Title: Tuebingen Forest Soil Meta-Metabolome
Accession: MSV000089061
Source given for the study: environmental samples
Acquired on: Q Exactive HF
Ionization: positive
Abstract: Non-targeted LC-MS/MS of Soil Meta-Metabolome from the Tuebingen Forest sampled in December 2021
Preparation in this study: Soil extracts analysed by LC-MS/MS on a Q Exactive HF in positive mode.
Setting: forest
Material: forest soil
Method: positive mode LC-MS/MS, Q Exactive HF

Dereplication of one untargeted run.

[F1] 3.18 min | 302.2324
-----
57.0706 [6] <C4H9+>
70.0657 [7]
74.0970 [66]
75.1002 [3]
84.0813 [3]
88.0761 [6]
95.0863 [3]
109.1016 [3]
114.0916 [9]
132.1020 [100]
133.1056 [5]
155.1061 [2]
199.1328 [17] <C11H19O3+>
218.8926 [3]
-----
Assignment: Ion formula C16H32NO4+; adduct and structure open.

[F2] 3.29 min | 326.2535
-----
57.0342 [2]
57.0706 [8] <C4H9+>
59.0498 [39] <C3H7O+>
74.0970 [100]
75.1003 [4]
81.0705 [2]
89.0603 [3]
98.9847 [4]
107.0856 [2]
117.0913 [9] <C6H13O2+>
132.1022 [3]
154.1223 [2]
215.1393 [2]
218.2488 [4]
-----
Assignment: Ion formula C15H36NO6+; adduct and structure open. Class: Organooxygen compounds.

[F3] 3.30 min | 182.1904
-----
55.0549 [7] <C4H7+>
69.0705 [3] <C5H9+>
71.0498 [9]
72.9377 [3]
79.0548 [3] <C6H7+>
83.0861 [22] <C6H11+>
98.9846 [3]
100.1125 [23] <C6H14N+>
113.9640 [8]
121.1015 [4]
131.9743 [3]
139.1119 [3]
165.0548 [3]
182.1904 [100] <C12H24N+ (precursor)>
-----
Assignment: Ion formula C12H24N+; adduct and structure open.

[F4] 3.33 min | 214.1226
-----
55.0549 [1]
69.0704 [1]
81.0704 [1]
83.0861 [2] <C6H11+>
95.0860 [1]
133.1009 [1]
134.0733 [2]
141.0007 [1]
157.0883 [1]
158.0964 [1]
185.0836 [4] <C12H11NO+•>
186.0912 [43] <C12H12NO+>
187.0945 [5]
214.1225 [100] <C14H16NO+ (precursor)>
-----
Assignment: Likely formula C14H15NO ([M+H]+, ion C14H16NO+).

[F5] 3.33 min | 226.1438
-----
70.0657 [20]
79.0184 [52] <C5H3O+>
88.0762 [100]
91.0547 [16] <C7H7+>
93.0703 [9] <C7H9+>
95.0859 [9] <C7H11+>
109.1016 [9] <C8H13+>
114.0552 [11]
121.0650 [76] <C8H9O+>
163.1115 [9] <C11H15O+>
168.1382 [11] <C10H18NO+>
201.0908 [8]
208.1329 [18]
226.1420 [9] <C12H20NO3+ (precursor)>
-----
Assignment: Ion formula C12H20NO3+; adduct and structure open.

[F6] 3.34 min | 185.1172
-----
55.0549 [19] <C4H7+>
67.0548 [53] <C5H7+>
69.0705 [26] <C5H9+>
71.0498 [100] <C4H7O+>
79.0548 [33] <C6H7+>
81.0704 [97] <C6H9+>
85.0654 [27] <C5H9O+>
93.0703 [20] <C7H9+>
97.0649 [18] <C6H9O+>
107.0859 [18] <C8H11+>
121.1013 [31] <C9H13+>
123.1171 [27] <C9H15+>
139.1116 [21] <C9H15O+>
167.1067 [28] <C10H15O2+>
-----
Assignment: Ion formula C10H17O3+; adduct and structure open.

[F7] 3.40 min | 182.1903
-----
55.0549 [7] <C4H7+>
71.0498 [2]
72.9377 [4]
81.0703 [3] <C6H9+>
83.0860 [22] <C6H11+>
95.0859 [3] <C7H11+>
100.1124 [24] <C6H14N+>
113.9639 [9]
121.1013 [2]
123.0805 [3]
131.9742 [3]
137.0961 [6]
159.9691 [2]
182.1902 [100] <C12H24N+ (precursor)>
-----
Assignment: Ion formula C12H24N+; adduct and structure open.

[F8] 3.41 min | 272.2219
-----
57.0705 [9] <C4H9+>
74.0970 [100] <C4H12N+>
75.1003 [4]
81.0704 [1]
85.0653 [1]
93.0703 [1]
95.0858 [1]
109.1014 [1]
120.0560 [2]
155.1063 [1]
213.0910 [1]
219.0116 [2]
255.1016 [4]
258.0887 [4]
-----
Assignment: Likely formula C15H29NO3 ([M+H]+, ion C15H30NO3+).

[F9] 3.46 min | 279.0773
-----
57.0706 [5] <C4H9+>
59.0498 [5] <C3H7O+>
69.0705 [3] <C5H9+>
74.0970 [30] <C4H12N+>
81.0704 [3] <C6H9+>
85.0651 [2] <C5H9O+>
87.0447 [2] <C4H7O2+>
95.0859 [3] <C7H11+>
107.0859 [3] <C8H11+>
133.0649 [3] <C9H9O+>
151.0753 [3] <C9H11O2+>
217.9921 [4]
259.0466 [6]
279.0773 [100] <C11H16N2NaO3S+ (precursor)>
-----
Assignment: Likely formula C11H16N2O3S ([M+Na]+, ion C11H16N2NaO3S+). Class: Benzene and substituted derivatives. This ion alone may not settle the call.

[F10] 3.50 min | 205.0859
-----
69.0341 [4] <C4H5O+>
105.0702 [2]
107.0859 [2]
119.0857 [2]
121.0285 [100] <C7H5O2+>
122.0319 [8]
145.1012 [3]
149.0959 [2]
159.1162 [2]
163.1117 [2]
177.0909 [35] <C11H13O2+>
178.0945 [5]
184.9691 [4]
205.0856 [5] <C12H13O3+ (precursor)>
-----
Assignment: Ion formula C12H13O3+; adduct and structure open.

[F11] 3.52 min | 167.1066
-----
79.0548 [30] <C6H7+>
81.0704 [74] <C6H9+>
84.9602 [78]
93.0703 [44] <C7H9+>
95.0859 [31] <C7H11+>
107.0858 [100] <C8H11+>
109.0651 [47] <C7H9O+>
109.1015 [28] <C8H13+>
116.9664 [29]
121.1013 [59] <C9H13+>
123.1169 [41] <C9H15+>
149.0598 [31]
149.0961 [33] <C10H13O+>
167.1060 [44] <C10H15O2+ (precursor)>
-----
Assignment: Likely formula C10H14O2 ([M+H]+, ion C10H15O2+).

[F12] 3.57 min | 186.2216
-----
55.9351 [3]
57.0343 [2]
57.0705 [5] <C4H9+>
69.0705 [3] <C5H9+>
74.0970 [4] <C4H12N+>
81.0703 [2]
128.1430 [2] <C8H18N+>
128.9513 [2]
130.1591 [16] <C8H20N+>
131.1625 [2]
165.9823 [2]
167.0556 [2]
168.0444 [3]
186.2215 [100] <C12H28N+ (precursor)>
-----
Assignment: Ion formula C12H28N+; adduct and structure open. Class: Organonitrogen compounds.

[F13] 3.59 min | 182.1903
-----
55.0549 [7] <C4H7+>
71.0498 [2]
72.9377 [4]
81.0704 [3] <C6H9+>
83.0861 [21] <C6H11+>
95.0860 [3] <C7H11+>
100.1125 [24] <C6H14N+>
113.9639 [12]
123.0807 [2]
131.9744 [4]
137.0962 [2]
141.9587 [2]
159.9693 [3]
182.1903 [100] <C12H24N+ (precursor)>
-----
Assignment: Ion formula C12H24N+; adduct and structure open. Class: Organonitrogen compounds.

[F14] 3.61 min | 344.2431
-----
57.0706 [8] <C4H9+>
74.0970 [100] <C4H12N+>
75.1003 [4]
81.0704 [2]
89.0603 [2]
95.0860 [2]
97.0653 [2]
109.0653 [2]
120.0559 [2]
132.1021 [2]
140.1068 [6] <C8H14NO+>
151.0754 [2]
273.1670 [17]
274.1733 [2]
-----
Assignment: Ion formula C18H34NO5+; adduct and structure open.

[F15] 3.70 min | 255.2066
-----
56.0502 [4] <C3H6N+>
67.0549 [4]
69.0705 [4] <C5H9+>
81.0703 [6] <C6H9+>
83.0860 [3]
95.0860 [9] <C7H11+>
109.1015 [3]
184.0063 [4]
196.1695 [100] <C12H22NO+>
197.1729 [13]
213.1960 [9] <C12H25N2O+>
226.0856 [4]
238.1799 [15]
239.1836 [3]
-----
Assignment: Ion formula C14H27N2O2+; adduct and structure open.

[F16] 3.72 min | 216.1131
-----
55.0185 [5] <C3H3O+>
69.0705 [29] <C5H9+>
71.0497 [2]
97.0651 [8] <C6H9O+>
119.0857 [2]
120.0558 [100] <C6H6N3+>
121.0591 [7]
145.1014 [2]
147.0441 [6]
155.0700 [2]
157.1016 [2]
159.1168 [4]
194.9434 [6]
216.1132 [9] <C12H14N3O+ (precursor)>
-----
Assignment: Likely formula C12H13N3O ([M+H]+, ion C12H14N3O+).

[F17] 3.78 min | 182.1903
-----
55.0549 [8] <C4H7+>
57.0342 [8]
69.0705 [7] <C5H9+>
72.9377 [5]
81.0704 [5] <C6H9+>
83.0860 [22] <C6H11+>
95.0859 [5] <C7H11+>
100.1124 [23] <C6H14N+>
107.0858 [4]
113.9639 [16]
121.1012 [4]
131.9742 [5]
159.9689 [4]
182.1902 [100] <C12H24N+ (precursor)>
-----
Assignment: Ion formula C12H24N+; adduct and structure open. Class: Organonitrogen compounds.

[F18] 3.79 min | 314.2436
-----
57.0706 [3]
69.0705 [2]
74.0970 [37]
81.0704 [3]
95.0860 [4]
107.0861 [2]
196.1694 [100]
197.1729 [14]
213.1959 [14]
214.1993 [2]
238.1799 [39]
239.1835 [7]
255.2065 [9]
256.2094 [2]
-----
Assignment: Unassigned.

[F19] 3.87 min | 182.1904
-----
55.0549 [7] <C4H7+>
69.0705 [7] <C5H9+>
72.9377 [6]
81.0704 [4] <C6H9+>
83.0861 [23] <C6H11+>
90.9480 [2]
95.0861 [4] <C7H11+>
100.1124 [22] <C6H14N+>
113.9639 [17]
123.0807 [3]
131.9743 [6]
141.9586 [3]
159.9691 [5]
182.1903 [100] <C12H24N+ (precursor)>
-----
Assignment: Ion formula C12H24N+; adduct and structure open.

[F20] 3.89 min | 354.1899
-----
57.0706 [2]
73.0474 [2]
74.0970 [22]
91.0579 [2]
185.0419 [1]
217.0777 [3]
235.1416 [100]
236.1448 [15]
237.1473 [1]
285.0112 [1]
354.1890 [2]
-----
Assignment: No confident match or formula.
